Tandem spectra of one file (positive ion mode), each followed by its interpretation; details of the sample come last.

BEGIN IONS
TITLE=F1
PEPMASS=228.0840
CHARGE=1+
85.0290 3 C4H5O2+
97.0287 3 C5H5O2+
112.0507 3
115.0396 2 C5H7O3+
124.0758 2 C7H10NO+
125.0709 2
126.0551 2 C6H8NO2+
128.0708 1 C6H10NO2+
130.0080 1
148.0187 2
157.0494 2 C7H9O4+ loss of CH6NNaO
164.0704 2
168.0650 2
168.1018 2
182.1172 2
187.0578 3 C6H12NaO5+ loss of C2H3N
192.0654 2
196.0587 1 C7H11NNaO4+ loss of CH4O
210.0741 14 C8H13NNaO4+ loss of H2O
210.1125 3
210.1484 2
228.0840 100 C8H15NNaO5+ (precursor)
END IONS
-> Ion C8H15NNaO5+, likely [M+Na]+ of C8H15NO5; structure open. tR 0.7 min.

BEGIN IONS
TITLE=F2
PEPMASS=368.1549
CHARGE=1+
83.0498 16 C5H7O+
84.0451 13 C4H6NO+
85.0291 9 C4H5O2+
96.0449 11 C5H6NO+
97.0292 13 C5H5O2+
98.0606 19 C5H8NO+
111.0446 22 C6H7O2+
125.0604 8 C7H9O2+
126.0551 51 C6H8NO2+
129.0550 9 C6H9O3+
138.0551 100 C7H8NO2+
144.0655 54 C6H10NO3+
168.0657 33 C8H10NO3+
170.0813 15 C8H12NO3+
186.0762 44 C8H12NO4+
204.0868 54 C8H14NO5+
305.1403 9
323.1243 12
333.1042 12
333.1705 10
350.1270 14
351.1123 23
END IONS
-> Ion C14H26NO10+, likely [M+H]+ of C14H25NO10; structure open. tR 0.8 min.

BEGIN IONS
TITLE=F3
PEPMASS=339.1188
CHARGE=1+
98.0607 7 C5H8NO+
111.0445 8 C6H7O2+
131.0858 8 C10H11+
145.1018 8
161.0968 8 C11H13O+
187.1122 8 C13H15O+
204.1388 8 C13H18NO+
232.0973 8 C13H14NO3+
275.1023 17
277.1192 12 C14H17N2O4+ loss of CH2O3
279.0965 7
293.1133 23 C14H17N2O5+ loss of CH2O2
294.0992 8
303.0969 17
303.1328 8
304.0833 8 C15H14NO6+ loss of H2O + NH3
321.0699 8
321.1085 58 C15H17N2O6+ loss of H2O
321.1447 24
322.0944 12
322.1352 14
339.1194 100 C15H19N2O7+ (precursor)
END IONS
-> The ion is C15H19N2O7+. tR 1.1 min.

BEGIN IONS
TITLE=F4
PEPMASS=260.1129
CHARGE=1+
94.0656 7 C6H8N+
98.0605 10 C5H8NO+
110.0604 9 C6H8NO+
114.0555 14 C5H8NO2+
122.0602 11 C7H8NO+
124.0760 8 C7H10NO+
125.0603 10 C7H9O2+
128.0705 10 C6H10NO2+
130.0867 8 C6H12NO2+
136.0758 10 C8H10NO+
152.0710 37 C8H10NO2+
154.0862 24 C8H12NO2+
160.0968 14 C7H14NO3+
164.0710 10 C9H10NO2+ loss of C2H8O4
168.0655 10 C8H10NO3+ loss of C3H8O3
182.0811 23 C9H12NO3+ loss of C2H6O3
186.0773 13 C8H12NO4+ loss of C3H6O2
200.0915 17 C9H14NO4+ loss of C2H4O2
214.1076 59 C10H16NO4+ loss of CH2O2
224.0913 22
242.1012 16
260.1116 100 C11H18NO6+ (precursor)
END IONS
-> Ion C11H18NO6+, likely [M+H]+ of C11H17NO6; structure open. Class: Carboxylic acids and derivatives. tR 1.1 min.

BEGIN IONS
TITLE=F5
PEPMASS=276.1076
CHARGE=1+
81.0341 2
84.0450 3
96.0449 8 C5H6NO+
97.0289 2
98.0604 10 C5H8NO+
99.0445 4 C5H7O2+
109.0290 3
111.0446 2
126.0551 15 C6H8NO2+
127.0394 3
138.0550 100 C7H8NO2+
144.0656 20 C6H10NO3+
167.0708 2
168.0656 13 C8H10NO3+
186.0762 12 C8H12NO4+ loss of C3H6O3
198.1125 6 C10H16NO3+ loss of CH2O4
230.1182 5
241.0708 3
241.1068 2
258.1121 5
258.1516 4
END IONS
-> The ion is C11H18NO7+. Class: Organooxygen compounds. tR 1.4 min.

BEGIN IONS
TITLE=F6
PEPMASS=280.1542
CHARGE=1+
111.0444 2 C6H7O2+
120.0810 6 C8H10N+
124.0760 1 C7H10NO+
134.0971 2 C9H12N+
164.0711 2 C9H10NO2+
178.0865 1 C10H12NO2+
194.1174 1 C11H16NO2+ loss of C4H6O2
199.0604 1
206.1172 1
216.1026 2 C13H14NO2+ loss of C2H8O2
220.0977 1 C12H14NO3+ loss of C3H8O
220.1333 2 C13H18NO2+ loss of C2H4O2
234.0770 2
234.1131 2 C13H16NO3+ loss of C2H6O
234.1491 2 C14H20NO2+ loss of CH2O2
235.1096 2
262.0725 2
262.1044 5
262.1448 4 C15H20NO3+ loss of H2O
262.1817 1
263.1010 2
280.1552 100 C15H22NO4+ (precursor)
END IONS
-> The ion is C15H22NO4+. tR 1.7 min.

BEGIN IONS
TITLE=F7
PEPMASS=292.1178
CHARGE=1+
99.0448 3 C5H7O2+
111.0444 3 C6H7O2+
125.0599 3 C7H9O2+
169.0494 6 C8H9O4+
181.0504 3 C9H9O4+
193.0862 3 C11H13O3+ loss of C4H5NO2
211.0608 3 C10H11O5+ loss of C5H7N
228.1028 4 C14H14NO2+ loss of CH2O2 + H2O
228.1388 3
230.1185 3 C14H16NO2+ loss of CH2O3
239.0911 5
246.1114 8
246.1503 3
247.1093 3
247.1433 4
257.1004 4
264.1214 7
274.1093 13 C15H16NO4+ loss of H2O
274.1460 9
275.1054 5
275.1382 5
292.1194 100 C15H18NO5+ (precursor)
END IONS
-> The ion is C15H18NO5+. tR 2.4 min.

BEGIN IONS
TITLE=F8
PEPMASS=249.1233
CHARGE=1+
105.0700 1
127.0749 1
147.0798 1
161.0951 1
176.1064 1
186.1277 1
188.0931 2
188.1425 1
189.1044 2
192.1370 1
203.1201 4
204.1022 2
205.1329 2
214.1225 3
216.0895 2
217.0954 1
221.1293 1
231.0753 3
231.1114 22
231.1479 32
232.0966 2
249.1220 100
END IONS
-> Unassigned. tR 2.6 min.

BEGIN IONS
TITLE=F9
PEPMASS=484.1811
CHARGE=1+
267.1385 20 C18H19O2+
281.1173 22
295.1331 20 C19H19O3+
311.1287 25 C19H19O4+
325.1077 19 C19H17O5+
339.1227 29
341.1384 24
343.1177 27 C19H19O6+
357.1335 35 C20H21O6+
367.1155 24
375.1451 19 C20H23O7+
385.1258 53
385.1747 20 C18H27NO8+•
389.1200 20
403.1380 75
413.1156 31
413.1720 21
421.1497 30 C21H25O9+ loss of CH5NO2
431.1289 74
449.1447 100 C22H25O10+ loss of H2O + NH3
467.1579 48
484.1881 34 C22H30NO11+ (precursor)
END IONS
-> The ion is C22H30NO11+. tR 4.0 min.

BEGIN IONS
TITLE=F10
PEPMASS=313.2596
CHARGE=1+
85.0654 2
96.0812 1
97.0765 1
102.0918 2 C5H12NO+
140.1434 4 C9H18N+
152.1434 21 C10H18N+
153.1274 4 C10H17O+
170.1539 17 C10H20NO+
180.1496 1
183.1492 1
194.1653 2 C11H20N3+
195.1493 6 C11H19N2O+
198.1600 4 C10H20N3O+
212.1757 42 C11H22N3O+
236.2009 9 C15H26NO+ loss of CH7N3O
253.2274 10 C15H29N2O+ loss of CH4N2O
254.2114 17
278.2228 3 C16H28N3O+ loss of H2O + NH3
279.2067 4
295.2492 2 C16H31N4O+ loss of H2O
296.2332 14
313.2597 100 C16H33N4O2+ (precursor)
END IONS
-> Ion C16H33N4O2+, likely [M+H]+ of C16H32N4O2; structure open. tR 6.2 min.

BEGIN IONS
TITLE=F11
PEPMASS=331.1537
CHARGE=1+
107.0857 26 C8H11+
109.0287 85 C6H5O2+
119.0856 25 C9H11+
133.1011 23
139.0753 100 C8H11O2+
151.0753 49 C9H11O2+
157.1011 30 C12H13+
171.1172 25 C13H15+
197.1322 24 C15H17+
211.1118 23 C15H15O+
225.1278 28 C16H17O+
229.1211 25
243.1374 27
267.1382 27 C18H19O2+ loss of CH2O2 + H2O
267.1709 22
271.1335 27 C17H19O3+ loss of C2H4O2
285.1483 41
285.1846 36
295.1691 22
313.1432 50
313.1799 67
331.1538 99 C19H23O5+ (precursor)
END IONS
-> The ion is C19H23O5+. tR 7.5 min.

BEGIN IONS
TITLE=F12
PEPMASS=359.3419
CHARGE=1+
81.0704 100 C6H9+
93.0704 47 C7H9+
95.0861 52 C7H11+
105.0702 52 C8H9+
107.0859 67 C8H11+
109.1016 51 C8H13+
119.0858 78 C9H11+
121.1013 44 C9H13+
131.0856 29 C10H11+
133.1013 42
135.1170 28 C10H15+
145.1011 41
147.1169 36 C11H15+
159.1171 36 C12H15+
161.1324 20 C12H17+
244.1420 19
299.1653 25
304.1622 34
332.7382 25
341.1749 35
342.3163 27 C24H40N+ loss of NH3
359.3426 67 C24H43N2+ (precursor)
END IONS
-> Ion C24H43N2+, likely [M+H]+ of C24H42N2; structure open. tR 8.8 min.

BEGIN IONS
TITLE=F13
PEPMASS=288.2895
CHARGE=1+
81.0704 3 C6H9+
84.0812 2
85.1017 2 C6H13+
88.0763 41
93.0703 2 C7H9+
95.0859 4 C7H11+
105.0703 2
106.0867 27
107.0858 3 C8H11+
109.1015 2 C8H13+
121.1011 2
144.0888 2
149.0602 5
150.0632 4
184.1199 2
200.1512 2
227.2005 17
228.1417 2
242.1604 4
270.1559 5
270.1840 2
288.2895 100 C17H38NO2+ (precursor)
END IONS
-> The ion is C17H38NO2+. tR 9.2 min.

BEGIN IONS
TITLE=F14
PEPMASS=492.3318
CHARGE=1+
79.0549 2 C6H7+
81.0706 2 C6H9+
86.0970 3
91.0547 4 C7H7+
93.0703 2 C7H9+
95.0498 1 C6H7O+
95.0860 2 C7H11+
100.1125 4 C6H14N+
104.1074 17
105.0703 2 C8H9+
107.0858 1 C8H11+
117.0701 1 C9H9+
119.0858 3 C9H11+
125.0003 1
131.0857 1 C10H11+
132.1021 1 C6H14NO2+
133.1012 1
144.1020 5 C7H14NO2+
145.1012 1
184.0733 16
236.1492 5 C10H22NO5+
492.3324 100 C28H46NO6+ (precursor)
END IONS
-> [M+H]+ of LDGTS 18:5, C28H45NO6 (rule-based lipid annotation). tR 9.6 min.

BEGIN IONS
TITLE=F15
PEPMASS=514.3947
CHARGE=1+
81.0705 8 C6H9+
85.1018 21 C6H13+
87.0446 5 C4H7O2+
89.0603 100 C4H9O2+
93.0704 7 C7H9+
95.0859 6 C7H11+
104.1075 33
107.0859 8 C8H11+
109.0652 6 C7H9O+
109.1014 6 C8H13+
117.0912 7 C6H13O2+
119.0860 7 C9H11+
121.1013 9 C9H13+
132.1020 8
133.0860 55
133.1014 8
147.1168 7 C11H15+
159.1173 6 C12H15+
177.1122 16 C8H17O4+
215.2009 7 C13H27O2+
371.2292 9 C16H35O9+
497.3624 9
END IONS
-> The ion is C25H56NO9+. Class: Organooxygen compounds. tR 10.0 min.

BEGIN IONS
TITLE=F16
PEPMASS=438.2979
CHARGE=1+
81.0705 4 C6H9+
93.0703 3
95.0860 9 C7H11+
105.0702 4
107.0860 5 C8H11+
109.0052 5 C2H6O3P+
109.1015 8 C8H13+
119.0857 5 C9H11+
121.1016 5 C9H13+
126.0316 9 C2H9NO3P+
127.1119 5 C8H15O+
131.0854 3
135.0805 3
136.9999 5 C3H6O4P+
145.1013 4
147.1169 3
164.0475 12 C5H11NO3P+
165.0311 13 C5H10O4P+
182.0577 100 C5H13NO4P+
313.2734 35
402.2752 4
420.2876 31 C21H43NO5P+ loss of H2O
END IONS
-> Ion C21H45NO6P+, likely [M+H]+ of C21H44NO6P; structure open. tR 10.2 min.

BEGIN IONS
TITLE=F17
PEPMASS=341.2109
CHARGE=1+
79.0549 24 C6H7+
81.0705 37 C6H9+
91.0546 25 C7H7+
93.0704 48 C7H9+
95.0496 42 C6H7O+
95.0859 34 C7H11+
105.0701 36 C8H9+
107.0858 39 C8H11+
109.1015 30 C8H13+
119.0858 39 C9H11+
121.1014 56 C9H13+
131.0854 31 C10H11+
133.1012 51
145.1010 36
149.0963 26 C10H13O+
157.1013 32 C12H13+
171.1165 25 C13H15+
173.0962 24 C12H13O+
213.1279 24 C15H17O+
296.2947 31
323.2006 31
341.2112 100 C22H29O3+ (precursor)
END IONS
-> The ion is C22H29O3+. tR 10.2 min.

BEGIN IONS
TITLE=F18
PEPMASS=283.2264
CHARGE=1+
81.0705 52 C6H9+
95.0860 60 C7H11+
105.0703 28 C8H9+
107.0860 43 C8H11+
109.1016 58 C8H13+
119.0856 32 C9H11+
121.1014 48 C9H13+
123.0806 37 C8H11O+
123.1173 29 C9H15+
131.0858 26 C10H11+
133.1015 38
135.1170 31 C10H15+
145.1012 31
149.1321 28 C11H17+
159.1172 28
183.1165 32
223.1137 30
223.1484 76
227.1069 30
237.1643 47
265.1590 40
265.2164 100 C17H29O2+ loss of H2O
END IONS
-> The ion is C17H31O3+. tR 10.3 min.

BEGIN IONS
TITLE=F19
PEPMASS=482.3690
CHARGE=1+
81.0704 14 C6H9+
86.0970 11
89.0602 47 C4H9O2+
93.0704 9 C7H9+
95.0861 12 C7H11+
104.1074 100
105.0704 8 C8H9+
107.0858 10 C8H11+
109.1016 15 C8H13+
119.0858 10 C9H11+
121.1015 9 C9H13+
133.0857 17
135.0805 8 C9H11O+
145.1010 8
151.0965 35 C6H15O4+
157.1011 8 C12H13+
171.1166 8 C13H15+
184.0735 15 C9H12O4+•
227.2007 92 C14H27O2+
319.2856 10 C18H39O4+
333.3000 18
341.3053 32 C21H41O3+
END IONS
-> The ion is C24H52NO8+. tR 10.6 min.

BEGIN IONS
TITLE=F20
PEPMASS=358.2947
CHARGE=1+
79.0549 10 C6H7+
81.0705 16 C6H9+
83.0860 11 C6H11+
85.0653 7 C5H9O+
90.0556 100 C3H8NO2+
93.0707 7 C7H9+
95.0862 18 C7H11+
97.1019 8 C7H13+
105.0707 7 C8H9+
107.0501 9 C7H7O+
107.0859 8 C8H11+
109.1016 11 C8H13+
121.1013 14 C9H13+
123.1174 8 C9H15+
133.1018 7
135.1170 13 C10H15+
145.1007 8
147.1180 10 C11H15+
161.1327 12 C12H17+
189.1649 9 C14H21+
291.2343 13
340.2850 16 C20H38NO3+ loss of H2O
END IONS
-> The ion is C20H40NO4+. Class: Carboxylic acids and derivatives. tR 10.9 min.

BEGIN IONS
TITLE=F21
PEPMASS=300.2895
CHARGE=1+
81.0704 13 C6H9+
83.0862 10 C6H11+
85.1018 15 C6H13+
89.0602 5
95.0859 24 C7H11+
97.1016 7 C7H13+
109.1015 15 C8H13+
123.1169 6 C9H15+
133.0854 4
268.2650 5 C17H34NO+ loss of CH4O
269.7213 4
282.2785 28
283.2633 93 C18H35O2+ loss of NH3
300.2898 100 C18H38NO2+ (precursor)
END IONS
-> The ion is C18H38NO2+. Class: Organonitrogen compounds. tR 11.0 min.

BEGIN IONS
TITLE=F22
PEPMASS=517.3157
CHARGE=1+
81.0708 7 C6H9+
93.0705 6 C7H9+
105.0704 9 C8H9+
107.0859 7 C8H11+
109.0653 7 C7H9O+
109.1018 11 C8H13+
119.0860 6 C9H11+
121.0655 6 C8H9O+
121.1014 7 C9H13+
123.0809 6 C8H11O+
133.1011 10
135.0807 8 C9H11O+
145.1015 8
153.0551 11 C8H9O3+
159.1168 7 C12H15+
181.0498 9 C9H9O4+
181.0860 6 C10H13O3+
209.1172 86 C12H17O3+
237.1120 100 C13H17O4+
293.1758 17 C17H25O4+
461.2523 19
517.3170 7 C30H45O7+ (precursor)
END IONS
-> The ion is C30H45O7+. tR 11.0 min.

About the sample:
Acquired on: Q Exactive
Preparation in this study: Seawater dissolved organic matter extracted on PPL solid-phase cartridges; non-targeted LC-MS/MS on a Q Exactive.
Run details: run type: pooled QC
Dataset: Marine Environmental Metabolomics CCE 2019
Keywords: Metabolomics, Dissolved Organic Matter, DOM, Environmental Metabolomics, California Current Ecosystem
